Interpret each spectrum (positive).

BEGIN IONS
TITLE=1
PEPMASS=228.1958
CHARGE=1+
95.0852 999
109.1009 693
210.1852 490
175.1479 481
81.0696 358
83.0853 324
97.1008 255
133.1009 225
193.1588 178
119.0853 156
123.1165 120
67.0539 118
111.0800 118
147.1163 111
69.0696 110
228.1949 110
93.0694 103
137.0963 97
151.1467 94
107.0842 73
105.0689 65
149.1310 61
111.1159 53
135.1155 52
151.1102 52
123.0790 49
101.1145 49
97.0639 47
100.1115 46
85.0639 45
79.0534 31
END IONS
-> The ion is C13H26NO2+. (p = 1.00). Retention 21.2 min.
Peak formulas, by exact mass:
- m/z 67.0539 C5H7+
- m/z 69.0696 C5H9+
- m/z 81.0696 C6H9+
- m/z 83.0853 C6H11+
- m/z 85.0639 C5H9O+
- m/z 93.0694 C7H9+
- m/z 95.0852 C7H11+
- m/z 97.0639 C6H9O+
- m/z 97.1008 C7H13+
- m/z 100.1115 C6H14N+
- m/z 105.0689 C8H9+
- m/z 109.1009 C8H13+
- m/z 111.0800 C7H11O+
- m/z 111.1159 C8H15+
- m/z 119.0853 C9H11+
- m/z 123.1165 C9H15+
- m/z 133.1009 C10H13+
- m/z 147.1163 C11H15+
- m/z 175.1479 C13H19+
- m/z 193.1588 C13H21O+
- m/z 210.1852 C13H24NO+
- m/z 228.1949 precursor

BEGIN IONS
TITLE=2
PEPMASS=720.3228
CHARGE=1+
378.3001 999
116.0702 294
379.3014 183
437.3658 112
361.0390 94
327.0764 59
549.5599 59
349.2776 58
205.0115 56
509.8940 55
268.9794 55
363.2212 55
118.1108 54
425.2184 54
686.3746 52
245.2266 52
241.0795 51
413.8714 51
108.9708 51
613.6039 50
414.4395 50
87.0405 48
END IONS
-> No confident match or formula. Retention 21.3 min.

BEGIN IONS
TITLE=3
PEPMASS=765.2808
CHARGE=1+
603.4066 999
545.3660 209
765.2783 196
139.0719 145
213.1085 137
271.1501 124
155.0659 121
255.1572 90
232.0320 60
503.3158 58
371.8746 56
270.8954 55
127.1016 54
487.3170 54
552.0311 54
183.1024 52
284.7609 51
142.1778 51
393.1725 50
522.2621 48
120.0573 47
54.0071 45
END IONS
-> Unknown. Retention 19.9 min.

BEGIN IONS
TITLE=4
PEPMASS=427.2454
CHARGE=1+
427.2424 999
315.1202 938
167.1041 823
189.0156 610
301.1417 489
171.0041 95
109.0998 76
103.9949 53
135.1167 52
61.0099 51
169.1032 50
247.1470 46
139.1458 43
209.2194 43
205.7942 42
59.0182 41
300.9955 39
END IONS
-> Likely formula C24H36O5 ([M+Na]+, ion C24H36NaO5+). Likely class: Benzene and substituted derivatives. (p = 0.98). Retention 20.6 min.
Peak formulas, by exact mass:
- m/z 135.1167 C10H15+
- m/z 167.1041 C8H16NaO2+
- m/z 189.0156 C8H6NaO4+
- m/z 315.1202 C16H20NaO5+
- m/z 427.2424 precursor
Chance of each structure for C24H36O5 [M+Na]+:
- CCCCC(CC)COC(=O)c1ccccc1C(=O)OCC(CC)CCC(C)=O (in silico): 8%
- 2-O-octanoyl 1-O-octyl benzene-1,2-dicarboxylate, CCCCCCCCOC(=O)c1ccccc1C(=O)OC(=O)CCCCCCC: 5%
- not listed: 87%

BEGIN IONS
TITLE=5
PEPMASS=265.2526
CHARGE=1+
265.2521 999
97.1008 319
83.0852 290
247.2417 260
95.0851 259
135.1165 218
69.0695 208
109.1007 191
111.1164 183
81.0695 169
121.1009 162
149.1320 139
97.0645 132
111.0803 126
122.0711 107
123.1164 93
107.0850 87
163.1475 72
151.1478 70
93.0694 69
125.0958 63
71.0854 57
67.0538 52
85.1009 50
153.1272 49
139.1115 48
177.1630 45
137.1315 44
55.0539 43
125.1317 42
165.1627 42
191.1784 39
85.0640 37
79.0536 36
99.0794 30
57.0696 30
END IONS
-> The ion is C18H33O+. (p = 1.00). Retention 20.6 min.
Peak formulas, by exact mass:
- m/z 55.0539 C4H7+
- m/z 57.0696 C4H9+
- m/z 67.0538 C5H7+
- m/z 69.0695 C5H9+
- m/z 71.0854 C5H11+
- m/z 79.0536 C6H7+
- m/z 81.0695 C6H9+
- m/z 83.0852 C6H11+
- m/z 85.0640 C5H9O+
- m/z 85.1009 C6H13+
- m/z 93.0694 C7H9+
- m/z 95.0851 C7H11+
- m/z 97.0645 C6H9O+
- m/z 97.1008 C7H13+
- m/z 99.0794 C6H11O+
- m/z 107.0850 C8H11+
- m/z 109.1007 C8H13+
- m/z 111.0803 C7H11O+
- m/z 111.1164 C8H15+
- m/z 121.1009 C9H13+
- m/z 123.1164 C9H15+
- m/z 125.0958 C8H13O+
- m/z 125.1317 C9H17+
- m/z 135.1165 C10H15+
- m/z 137.1315 C10H17+
- m/z 139.1115 C9H15O+
- m/z 149.1320 C11H17+
- m/z 151.1478 C11H19+
- m/z 153.1272 C10H17O+
- m/z 163.1475 C12H19+
- m/z 165.1627 C12H21+
- m/z 177.1630 C13H21+
- m/z 191.1784 C14H23+
- m/z 247.2417 C18H31+
- m/z 265.2521 precursor

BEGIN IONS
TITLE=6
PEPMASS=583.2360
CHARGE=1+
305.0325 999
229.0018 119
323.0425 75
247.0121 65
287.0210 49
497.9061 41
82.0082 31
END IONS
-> Unassigned. Retention 20.8 min.

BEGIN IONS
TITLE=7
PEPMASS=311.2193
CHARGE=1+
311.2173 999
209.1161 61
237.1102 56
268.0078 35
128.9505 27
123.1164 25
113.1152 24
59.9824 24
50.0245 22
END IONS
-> Not annotated. Retention 19.9 min.

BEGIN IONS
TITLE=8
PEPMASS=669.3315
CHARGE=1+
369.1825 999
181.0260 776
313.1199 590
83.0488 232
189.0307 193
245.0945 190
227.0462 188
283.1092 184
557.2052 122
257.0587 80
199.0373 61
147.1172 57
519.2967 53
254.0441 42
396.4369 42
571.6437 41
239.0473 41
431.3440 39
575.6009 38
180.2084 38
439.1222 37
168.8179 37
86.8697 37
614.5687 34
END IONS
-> Unassigned. Retention 20.8 min.

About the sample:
Source given for the study: environmental samples
Acquired on: Q Exactive
Preparation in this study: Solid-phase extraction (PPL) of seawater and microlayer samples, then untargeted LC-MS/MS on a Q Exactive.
Extract: solid-phase extraction (PPL)
Material: sea surface microlayer
Setting: seaspray mesocosm
Project: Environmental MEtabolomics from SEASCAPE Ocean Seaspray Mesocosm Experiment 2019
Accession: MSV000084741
